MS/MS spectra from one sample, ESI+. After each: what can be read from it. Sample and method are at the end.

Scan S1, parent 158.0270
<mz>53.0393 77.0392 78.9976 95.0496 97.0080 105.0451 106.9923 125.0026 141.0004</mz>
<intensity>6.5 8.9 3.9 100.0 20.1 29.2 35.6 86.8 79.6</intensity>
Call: Composition C6H8NO2S+; not identified further. Retention time: 1.4 min.
Peak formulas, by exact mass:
  53.0393 C4H5+
  77.0392 C6H5+ loss of H3NO2S
  95.0496 C6H7O+ loss of HNOS
  141.0004 C6H5O2S+ loss of NH3

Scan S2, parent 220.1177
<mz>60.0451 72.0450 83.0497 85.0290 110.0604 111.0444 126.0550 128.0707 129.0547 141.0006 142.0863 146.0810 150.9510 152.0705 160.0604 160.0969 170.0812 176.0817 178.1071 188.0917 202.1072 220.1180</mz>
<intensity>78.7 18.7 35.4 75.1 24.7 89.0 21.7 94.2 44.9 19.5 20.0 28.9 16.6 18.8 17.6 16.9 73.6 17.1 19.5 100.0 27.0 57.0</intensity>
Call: C9H18NO5+; most likely C9H17NO5 as [M+H]+. No structure assigned. Retention time: 1.5 min.
Peak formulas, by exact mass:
  60.0451 C2H6NO+
  72.0450 C3H6NO+
  83.0497 C5H7O+
  85.0290 C4H5O2+
  110.0604 C6H8NO+
  111.0444 C6H7O2+
  126.0550 C6H8NO2+ loss of C3H10O3
  128.0707 C6H10NO2+ loss of C3H8O3
  129.0547 C6H9O3+ loss of C3H9NO2
  142.0863 C7H12NO2+ loss of C2H6O3
  146.0810 C6H12NO3+ loss of C3H6O2
  152.0705 C8H10NO2+ loss of CH8O3
  160.0604 C6H10NO4+ loss of C3H8O
  160.0969 C7H14NO3+ loss of C2H4O2
  170.0812 C8H12NO3+ loss of CH6O2
  178.1071 C7H16NO4+ loss of C2H2O
  188.0917 C8H14NO4+ loss of CH4O
  202.1072 C9H16NO4+ loss of H2O
  220.1180 C9H18NO5+ precursor

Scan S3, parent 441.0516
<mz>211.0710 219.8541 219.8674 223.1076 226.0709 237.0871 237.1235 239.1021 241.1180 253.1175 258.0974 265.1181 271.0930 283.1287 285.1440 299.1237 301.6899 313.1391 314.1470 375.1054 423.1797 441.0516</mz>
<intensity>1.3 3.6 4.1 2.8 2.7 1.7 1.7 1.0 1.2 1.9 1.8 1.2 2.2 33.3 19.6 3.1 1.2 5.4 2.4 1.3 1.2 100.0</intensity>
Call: Unknown. Retention time: 1.8 min.

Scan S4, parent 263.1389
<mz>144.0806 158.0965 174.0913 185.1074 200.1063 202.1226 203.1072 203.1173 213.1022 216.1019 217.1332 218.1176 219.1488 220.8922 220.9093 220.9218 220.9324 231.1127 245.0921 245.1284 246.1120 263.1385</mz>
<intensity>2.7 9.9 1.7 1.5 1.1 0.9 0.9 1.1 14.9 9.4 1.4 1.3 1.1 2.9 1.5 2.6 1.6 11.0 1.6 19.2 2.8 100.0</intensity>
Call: Composition C14H19N2O3+; not identified further. Retention time: 1.9 min.
Peak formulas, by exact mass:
  144.0806 C10H10N+
  158.0965 C11H12N+
  174.0913 C11H12NO+ loss of C3H7NO2
  185.1074 C12H13N2+ loss of C2H6O3
  200.1063 C13H14NO+ loss of CH5NO2
  202.1226 C13H16NO+ loss of CH3NO2
  203.1072 C13H15O2+ loss of CH4N2O
  203.1173 C12H15N2O+ loss of C2H4O2
  213.1022 C13H13N2O+ loss of CH6O2
  216.1019 C13H14NO2+ loss of CH5NO
  217.1332 C13H17N2O+ loss of CH2O2
  218.1176 C13H16NO2+ loss of CH3NO
  219.1488 C13H19N2O+ loss of CO2
  231.1127 C13H15N2O2+ loss of CH4O
  245.1284 C14H17N2O2+ loss of H2O
  246.1120 C14H16NO3+ loss of NH3
  263.1385 C14H19N2O3+ precursor

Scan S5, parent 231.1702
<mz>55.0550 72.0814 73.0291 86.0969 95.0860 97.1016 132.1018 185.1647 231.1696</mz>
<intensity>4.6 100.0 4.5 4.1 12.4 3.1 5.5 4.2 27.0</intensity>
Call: C11H23N2O3+; most likely C11H22N2O3 as [M+H]+. No structure assigned. Retention time: 1.9 min.
Peak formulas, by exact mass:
  55.0550 C4H7+
  72.0814 C4H10N+
  73.0291 C3H5O2+
  86.0969 C5H12N+
  95.0860 C7H11+
  132.1018 C6H14NO2+ loss of C5H9NO
  185.1647 C10H21N2O+ loss of CH2O2
  231.1696 C11H23N2O3+ precursor
Candidates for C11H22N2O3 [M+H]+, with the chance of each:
  Valylleucine, CC(C)CC(NC(=O)C(N)C(C)C)C(=O)O: 0.08
  ValylIsoleucine, CCC(C)C(NC(=O)C(N)C(C)C)C(=O)O: 0.05
  something else: 0.87

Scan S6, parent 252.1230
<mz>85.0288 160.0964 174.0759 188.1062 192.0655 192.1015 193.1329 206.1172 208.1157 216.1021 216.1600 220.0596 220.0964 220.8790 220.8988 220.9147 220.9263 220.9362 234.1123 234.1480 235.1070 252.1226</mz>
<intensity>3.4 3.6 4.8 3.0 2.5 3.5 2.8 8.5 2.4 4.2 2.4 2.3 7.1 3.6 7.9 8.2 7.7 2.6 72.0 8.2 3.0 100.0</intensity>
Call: C13H18NO4+; most likely C13H17NO4 as [M+H]+. No structure assigned. Retention time: 1.9 min.
Peak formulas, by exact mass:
  85.0288 C4H5O2+
  160.0964 C7H14NO3+ loss of C6H4O
  174.0759 C7H12NO4+ loss of C6H6
  192.1015 C11H14NO2+ loss of C2H4O2
  206.1172 C12H16NO2+ loss of CH2O2
  216.1021 C13H14NO2+ loss of 2 H2O
  220.0964 C12H14NO3+ loss of CH4O
  234.1123 C13H16NO3+ loss of H2O
  252.1226 C13H18NO4+ precursor

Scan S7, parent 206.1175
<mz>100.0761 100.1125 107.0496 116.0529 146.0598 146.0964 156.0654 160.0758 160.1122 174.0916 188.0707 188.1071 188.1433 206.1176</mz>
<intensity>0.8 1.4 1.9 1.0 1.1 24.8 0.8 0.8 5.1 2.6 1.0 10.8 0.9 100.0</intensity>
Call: Composition C12H16NO2+; not identified further. Retention time: 1.9 min.
Peak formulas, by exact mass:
  107.0496 C7H7O+ loss of C5H9NO
  146.0598 C9H8NO+ loss of C3H8O
  146.0964 C10H12N+ loss of C2H4O2
  160.1122 C11H14N+ loss of CH2O2
  174.0916 C11H12NO+ loss of CH4O
  188.1071 C12H14NO+ loss of H2O
  206.1176 C12H16NO2+ precursor

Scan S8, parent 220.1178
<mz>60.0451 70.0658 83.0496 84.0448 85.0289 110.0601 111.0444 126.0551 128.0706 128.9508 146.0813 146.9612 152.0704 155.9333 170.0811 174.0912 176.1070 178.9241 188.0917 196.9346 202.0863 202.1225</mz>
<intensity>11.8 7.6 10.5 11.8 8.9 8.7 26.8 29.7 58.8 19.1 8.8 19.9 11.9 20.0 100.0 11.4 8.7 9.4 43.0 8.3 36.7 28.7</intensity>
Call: C9H18NO5+; most likely C9H17NO5 as [M+H]+. No structure assigned. Retention time: 2.0 min.
Peak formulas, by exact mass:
  60.0451 C2H6NO+
  70.0658 C4H8N+
  83.0496 C5H7O+
  84.0448 C4H6NO+
  85.0289 C4H5O2+
  110.0601 C6H8NO+
  111.0444 C6H7O2+
  126.0551 C6H8NO2+ loss of C3H10O3
  128.0706 C6H10NO2+ loss of C3H8O3
  146.0813 C6H12NO3+ loss of C3H6O2
  152.0704 C8H10NO2+ loss of CH8O3
  170.0811 C8H12NO3+ loss of CH6O2
  188.0917 C8H14NO4+ loss of CH4O

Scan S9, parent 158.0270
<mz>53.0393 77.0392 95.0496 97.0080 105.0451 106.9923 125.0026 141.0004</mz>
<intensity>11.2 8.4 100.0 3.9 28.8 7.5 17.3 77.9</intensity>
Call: Neutral formula C6H7NO2S ([M+H]+); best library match Benzenesulfonamide, SMILES N=S(=O)(O)c1ccccc1. Retention time: 2.0 min.
Peak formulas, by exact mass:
  53.0393 C4H5+
  77.0392 C6H5+ phenyl
  95.0496 C6H7O+ loss of HNOS
  141.0004 C6H5O2S+ loss of NH3

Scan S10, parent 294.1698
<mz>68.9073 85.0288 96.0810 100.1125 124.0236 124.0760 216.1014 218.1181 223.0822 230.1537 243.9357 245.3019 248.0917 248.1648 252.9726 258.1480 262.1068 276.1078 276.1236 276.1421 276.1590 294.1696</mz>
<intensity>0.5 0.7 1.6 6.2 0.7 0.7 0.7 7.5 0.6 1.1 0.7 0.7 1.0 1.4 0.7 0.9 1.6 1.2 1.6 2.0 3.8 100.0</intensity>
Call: Composition C16H24NO4+; not identified further. Retention time: 2.0 min.
Peak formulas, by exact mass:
  85.0288 C4H5O2+
  96.0810 C6H10N+
  100.1125 C6H14N+
  124.0760 C7H10NO+
  216.1014 C13H14NO2+ loss of C3H10O2
  218.1181 C13H16NO2+ loss of C3H8O2
  230.1537 C15H20NO+ loss of CH2O2 + H2O
  248.1648 C15H22NO2+ loss of CH2O2
  276.1590 C16H22NO3+ loss of H2O
  294.1696 C16H24NO4+ precursor

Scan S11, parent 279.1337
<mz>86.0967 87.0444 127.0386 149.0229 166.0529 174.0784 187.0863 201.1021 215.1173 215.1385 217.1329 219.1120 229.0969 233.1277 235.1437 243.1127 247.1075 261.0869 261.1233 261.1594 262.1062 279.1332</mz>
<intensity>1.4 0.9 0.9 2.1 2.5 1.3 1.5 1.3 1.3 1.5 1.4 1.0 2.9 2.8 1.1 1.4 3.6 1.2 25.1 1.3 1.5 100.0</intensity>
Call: Composition C14H19N2O4+; not identified further. Retention time: 2.0 min.
Peak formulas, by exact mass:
  86.0967 C5H12N+
  149.0229 C8H5O3+
  187.0863 C11H11N2O+ loss of C3H8O3
  201.1021 C12H13N2O+ loss of C2H6O3
  215.1173 C13H15N2O+ loss of CH2O2 + H2O
  217.1329 C13H17N2O+ loss of CH2O3
  229.0969 C13H13N2O2+ loss of CH6O2
  235.1437 C13H19N2O2+ loss of CO2
  243.1127 C14H15N2O2+ loss of 2 H2O
  247.1075 C13H15N2O3+ loss of CH4O
  261.1233 C14H17N2O3+ loss of H2O
  279.1332 C14H19N2O4+ precursor

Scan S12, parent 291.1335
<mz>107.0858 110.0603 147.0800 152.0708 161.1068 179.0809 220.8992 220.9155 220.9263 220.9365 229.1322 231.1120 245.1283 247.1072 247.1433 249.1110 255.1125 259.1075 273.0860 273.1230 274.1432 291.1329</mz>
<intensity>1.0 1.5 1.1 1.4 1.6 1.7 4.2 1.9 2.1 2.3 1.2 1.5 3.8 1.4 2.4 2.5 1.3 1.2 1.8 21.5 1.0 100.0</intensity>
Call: Composition C15H19N2O4+; not identified further. Retention time: 2.1 min.
Peak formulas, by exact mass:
  107.0858 C8H11+
  110.0603 C6H8NO+
  147.0800 C10H11O+
  152.0708 C8H10NO2+
  161.1068 C10H13N2+
  179.0809 C9H11N2O2+
  245.1283 C14H17N2O2+ loss of CH2O2
  247.1072 C13H15N2O3+ loss of C2H4O
  255.1125 C15H15N2O2+ loss of 2 H2O
  259.1075 C14H15N2O3+ loss of CH4O
  273.1230 C15H17N2O3+ loss of H2O
  291.1329 C15H19N2O4+ precursor

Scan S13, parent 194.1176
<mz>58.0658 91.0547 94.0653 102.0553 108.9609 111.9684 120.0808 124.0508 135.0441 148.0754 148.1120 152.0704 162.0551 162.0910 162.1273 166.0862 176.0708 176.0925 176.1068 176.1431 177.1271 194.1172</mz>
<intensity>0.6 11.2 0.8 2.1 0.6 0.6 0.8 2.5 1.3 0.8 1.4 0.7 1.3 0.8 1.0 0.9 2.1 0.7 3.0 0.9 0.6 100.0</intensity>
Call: C11H16NO2+; most likely C11H15NO2 as [M+H]+. No structure assigned. Retention time: 2.2 min.
Peak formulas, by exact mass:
  58.0658 C3H8N+
  91.0547 C7H7+
  94.0653 C6H8N+
  102.0553 C4H8NO2+ loss of C7H8
  120.0808 C8H10N+ loss of C3H6O2
  135.0441 C8H7O2+ loss of C3H9N
  148.0754 C9H10NO+ loss of C2H6O
  148.1120 C10H14N+ loss of CH2O2
  152.0704 C8H10NO2+ loss of C3H6
  162.0910 C10H12NO+ loss of CH4O
  166.0862 C9H12NO2+ loss of C2H4
  176.1068 C11H14NO+ loss of H2O
  194.1172 C11H16NO2+ precursor

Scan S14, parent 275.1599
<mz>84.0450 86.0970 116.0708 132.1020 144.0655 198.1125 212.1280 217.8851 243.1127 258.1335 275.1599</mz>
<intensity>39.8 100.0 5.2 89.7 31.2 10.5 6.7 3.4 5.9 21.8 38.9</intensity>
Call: Level 3: related to the [M+H]+ ion of gamma-Glutamylleucine, CC(C)CC(NC(=O)CCC(N)C(=O)O)C(=O)O, with +CH2 (+14.0157 Da). Ion C12H23N2O5+, neutral C12H22N2O5. Reads as one more CH2 (methylated form or homolog). Retention time: 2.3 min.
Peak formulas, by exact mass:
  84.0450 C4H6NO+
  86.0970 C5H12N+
  116.0708 C5H10NO2+
  132.1020 C6H14NO2+
  144.0655 C6H10NO3+
  198.1125 C10H16NO3+ loss of C2H7NO2
  212.1280 C11H18NO3+ loss of CH5NO2
  258.1335 C12H20NO5+ loss of NH3
  275.1599 C12H23N2O5+ precursor

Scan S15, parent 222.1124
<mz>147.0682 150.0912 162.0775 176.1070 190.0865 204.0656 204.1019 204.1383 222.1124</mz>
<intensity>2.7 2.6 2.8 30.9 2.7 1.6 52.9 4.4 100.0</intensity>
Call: C12H16NO3+; most likely C12H15NO3 as [M+H]+. No structure assigned. Retention time: 2.3 min.
Peak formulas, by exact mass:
  150.0912 C9H12NO+ loss of C3H4O2
  176.1070 C11H14NO+ loss of CH2O2
  190.0865 C11H12NO2+ loss of CH4O
  204.1019 C12H14NO2+ loss of H2O
  222.1124 C12H16NO3+ precursor

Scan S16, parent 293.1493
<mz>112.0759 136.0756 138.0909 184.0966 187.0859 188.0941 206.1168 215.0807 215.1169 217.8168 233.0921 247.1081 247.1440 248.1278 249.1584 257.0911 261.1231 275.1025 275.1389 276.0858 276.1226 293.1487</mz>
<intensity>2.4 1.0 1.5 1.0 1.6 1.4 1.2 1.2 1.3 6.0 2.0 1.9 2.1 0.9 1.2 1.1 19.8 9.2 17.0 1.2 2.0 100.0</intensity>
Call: Composition C15H21N2O4+; not identified further. Retention time: 2.4 min.
Peak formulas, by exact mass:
  112.0759 C6H10NO+
  136.0756 C8H10NO+
  138.0909 C8H12NO+
  184.0966 C9H14NO3+
  187.0859 C11H11N2O+
  206.1168 C12H16NO2+ loss of C3H5NO2
  233.0921 C12H13N2O3+ loss of C3H8O
  247.1081 C13H15N2O3+ loss of C2H6O
  247.1440 C14H19N2O2+ loss of CH2O2
  248.1278 C14H18NO3+ loss of CH3NO
  261.1231 C14H17N2O3+ loss of CH4O
  275.1389 C15H19N2O3+ loss of H2O
  276.1226 C15H18NO4+ loss of NH3
  293.1487 C15H21N2O4+ precursor

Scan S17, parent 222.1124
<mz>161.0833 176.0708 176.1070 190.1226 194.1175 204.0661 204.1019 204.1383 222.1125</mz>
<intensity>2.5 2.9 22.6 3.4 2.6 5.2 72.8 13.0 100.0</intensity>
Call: C12H16NO3+; most likely C12H15NO3 as [M+H]+. No structure assigned. Retention time: 2.5 min.
Peak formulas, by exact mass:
  176.0708 C10H10NO2+ loss of C2H6O
  176.1070 C11H14NO+ loss of CH2O2
  204.1019 C12H14NO2+ loss of H2O
  222.1125 C12H16NO3+ precursor

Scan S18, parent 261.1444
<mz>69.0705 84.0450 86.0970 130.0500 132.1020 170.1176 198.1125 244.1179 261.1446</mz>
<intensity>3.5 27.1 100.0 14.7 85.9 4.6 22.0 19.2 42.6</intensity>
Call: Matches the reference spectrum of gamma-Glutamylleucine. Formula C11H20N2O5, ion [M+H]+, structure CC(C)CC(NC(=O)CCC(N)C(=O)O)C(=O)O. Stereochemistry is not determined. Retention time: 2.5 min.
Peak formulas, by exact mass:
  84.0450 C4H6NO+
  86.0970 C5H12N+
  130.0500 C5H8NO3+
  132.1020 C6H14NO2+
  170.1176 C9H16NO2+ loss of C2H5NO3
  198.1125 C10H16NO3+ loss of CH5NO2
  244.1179 C11H18NO5+ loss of NH3
  261.1446 C11H21N2O5+ precursor

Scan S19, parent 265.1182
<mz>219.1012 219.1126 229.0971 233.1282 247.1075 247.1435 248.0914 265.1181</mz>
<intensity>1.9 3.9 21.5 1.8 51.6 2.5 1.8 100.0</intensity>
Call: Composition C13H17N2O4+; not identified further. Retention time: 2.5 min.
Peak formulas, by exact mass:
  219.1126 C12H15N2O2+ loss of CH2O2
  229.0971 C13H13N2O2+ loss of 2 H2O
  247.1075 C13H15N2O3+ loss of H2O
  265.1181 C13H17N2O4+ precursor

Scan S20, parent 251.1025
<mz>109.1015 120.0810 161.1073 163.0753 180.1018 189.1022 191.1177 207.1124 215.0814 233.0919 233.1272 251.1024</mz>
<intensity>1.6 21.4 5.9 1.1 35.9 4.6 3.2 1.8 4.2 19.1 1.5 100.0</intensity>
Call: Composition C12H15N2O4+; not identified further. Retention time: 2.5 min.
Peak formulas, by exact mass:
  109.1015 C8H13+
  120.0810 C8H10N+
  161.1073 C10H13N2+ loss of C2H2O4
  180.1018 C10H14NO2+ loss of C2HNO2
  189.1022 C11H13N2O+ loss of CH2O3
  207.1124 C11H15N2O2+ loss of CO2
  215.0814 C12H11N2O2+ loss of 2 H2O
  233.0919 C12H13N2O3+ loss of H2O
  251.1024 C12H15N2O4+ precursor

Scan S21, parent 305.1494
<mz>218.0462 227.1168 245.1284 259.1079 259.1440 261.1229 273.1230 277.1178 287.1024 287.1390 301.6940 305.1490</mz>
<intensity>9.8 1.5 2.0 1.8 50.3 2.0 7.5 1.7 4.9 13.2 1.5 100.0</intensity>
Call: Composition C16H21N2O4+; not identified further. Retention time: 2.6 min.
Peak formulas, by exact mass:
  259.1440 C15H19N2O2+ loss of CH2O2
  261.1229 C14H17N2O3+ loss of C2H4O
  273.1230 C15H17N2O3+ loss of CH4O
  287.1390 C16H19N2O3+ loss of H2O
  305.1490 C16H21N2O4+ precursor

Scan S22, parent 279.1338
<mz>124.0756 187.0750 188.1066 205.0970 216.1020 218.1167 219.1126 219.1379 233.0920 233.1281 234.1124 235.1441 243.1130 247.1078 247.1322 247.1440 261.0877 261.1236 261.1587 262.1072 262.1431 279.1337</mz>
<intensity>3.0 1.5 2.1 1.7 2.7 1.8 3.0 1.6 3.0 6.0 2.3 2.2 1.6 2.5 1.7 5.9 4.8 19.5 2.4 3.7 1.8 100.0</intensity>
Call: Tentative composition C14H19N2O4+. May be an in-source fragment. Retention time: 2.7 min.
Peak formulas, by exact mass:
  124.0756 C7H10NO+
  187.0750 C12H11O2+ loss of C2H8N2O2
  188.1066 C12H14NO+ loss of C2H5NO3
  205.0970 C11H13N2O2+ loss of C3H6O2
  216.1020 C13H14NO2+ loss of CH5NO2
  219.1126 C12H15N2O2+ loss of C2H4O2
  233.0920 C12H13N2O3+ loss of C2H6O
  233.1281 C13H17N2O2+ loss of CH2O2
  234.1124 C13H16NO3+ loss of CH3NO
  235.1441 C13H19N2O2+ loss of CO2
  243.1130 C14H15N2O2+ loss of 2 H2O
  247.1078 C13H15N2O3+ loss of CH4O
  261.1236 C14H17N2O3+ loss of H2O
  262.1072 C14H16NO4+ loss of NH3
  279.1337 C14H19N2O4+ precursor

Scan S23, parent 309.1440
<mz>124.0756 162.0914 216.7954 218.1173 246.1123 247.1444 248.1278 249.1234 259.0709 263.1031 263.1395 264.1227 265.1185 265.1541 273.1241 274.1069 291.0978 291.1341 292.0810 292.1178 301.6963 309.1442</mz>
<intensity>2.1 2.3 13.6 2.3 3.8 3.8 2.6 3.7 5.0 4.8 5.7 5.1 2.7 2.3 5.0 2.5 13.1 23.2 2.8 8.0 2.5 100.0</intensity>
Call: Composition C15H21N2O5+; not identified further. Retention time: 2.7 min.
Peak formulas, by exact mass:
  124.0756 C7H10NO+
  162.0914 C10H12NO+
  218.1173 C13H16NO2+ loss of C2H5NO3
  246.1123 C14H16NO3+ loss of CH5NO2
  247.1444 C14H19N2O2+ loss of CH2O3
  248.1278 C14H18NO3+ loss of CH3NO2
  249.1234 C13H17N2O3+ loss of C2H4O2
  263.1031 C13H15N2O4+ loss of C2H6O
  263.1395 C14H19N2O3+ loss of CH2O2
  264.1227 C14H18NO4+ loss of CH3NO
  265.1185 C13H17N2O4+ loss of C2H4O
  265.1541 C14H21N2O3+ loss of CO2
  273.1241 C15H17N2O3+ loss of 2 H2O
  274.1069 C15H16NO4+ loss of H2O + NH3
  291.1341 C15H19N2O4+ loss of H2O
  292.1178 C15H18NO5+ loss of NH3
  309.1442 C15H21N2O5+ precursor

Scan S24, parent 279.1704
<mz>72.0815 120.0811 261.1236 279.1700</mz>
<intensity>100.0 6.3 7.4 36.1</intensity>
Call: C15H23N2O3+; most likely C15H22N2O3 as [M+H]+. No structure assigned. Class: Carboxylic acids and derivatives. Retention time: 2.8 min.
Peak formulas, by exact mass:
  72.0815 C4H10N+
  120.0811 C8H10N+
  279.1700 C15H23N2O3+ precursor

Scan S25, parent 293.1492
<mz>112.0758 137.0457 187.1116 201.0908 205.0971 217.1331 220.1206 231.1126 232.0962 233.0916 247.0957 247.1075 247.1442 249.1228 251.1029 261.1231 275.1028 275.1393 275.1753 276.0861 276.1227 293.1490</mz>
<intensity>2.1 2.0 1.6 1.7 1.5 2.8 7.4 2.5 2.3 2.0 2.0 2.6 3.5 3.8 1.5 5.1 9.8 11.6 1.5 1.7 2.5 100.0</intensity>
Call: Composition C15H21N2O4+; not identified further. Retention time: 2.8 min.
Peak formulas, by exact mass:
  112.0758 C6H10NO+
  187.1116 C13H15O+
  201.0908 C13H13O2+ loss of C2H8N2O2
  205.0971 C11H13N2O2+ loss of C4H8O2
  217.1331 C13H17N2O+ loss of C2H4O3
  220.1206 C12H16N2O2+•
  231.1126 C13H15N2O2+ loss of C2H6O2
  232.0962 C13H14NO3+ loss of C2H7NO
  233.0916 C12H13N2O3+ loss of C3H8O
  247.1075 C13H15N2O3+ loss of C2H6O
  247.1442 C14H19N2O2+ loss of CH2O2
  249.1228 C13H17N2O3+ loss of C2H4O
  251.1029 C12H15N2O4+ loss of C3H6
  261.1231 C14H17N2O3+ loss of CH4O
  275.1393 C15H19N2O3+ loss of H2O
  276.1227 C15H18NO4+ loss of NH3
  293.1490 C15H21N2O4+ precursor
Candidates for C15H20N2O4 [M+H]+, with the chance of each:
  O=C(O)C(Cc1ccc(O)cc1)NC(=O)C1CCCCN1: 0.06
  O=C(NC(Cc1ccc(O)cc1)C(=O)O)C1CCNCC1: 0.04
  something else: 0.90

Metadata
Study organism: Synechococcus and Environmental
Acquired on: Q-Exactive HF
Preparation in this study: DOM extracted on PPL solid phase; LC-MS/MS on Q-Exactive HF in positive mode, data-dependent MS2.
Method: Q-Exactive HF, positive mode, MS2
Project: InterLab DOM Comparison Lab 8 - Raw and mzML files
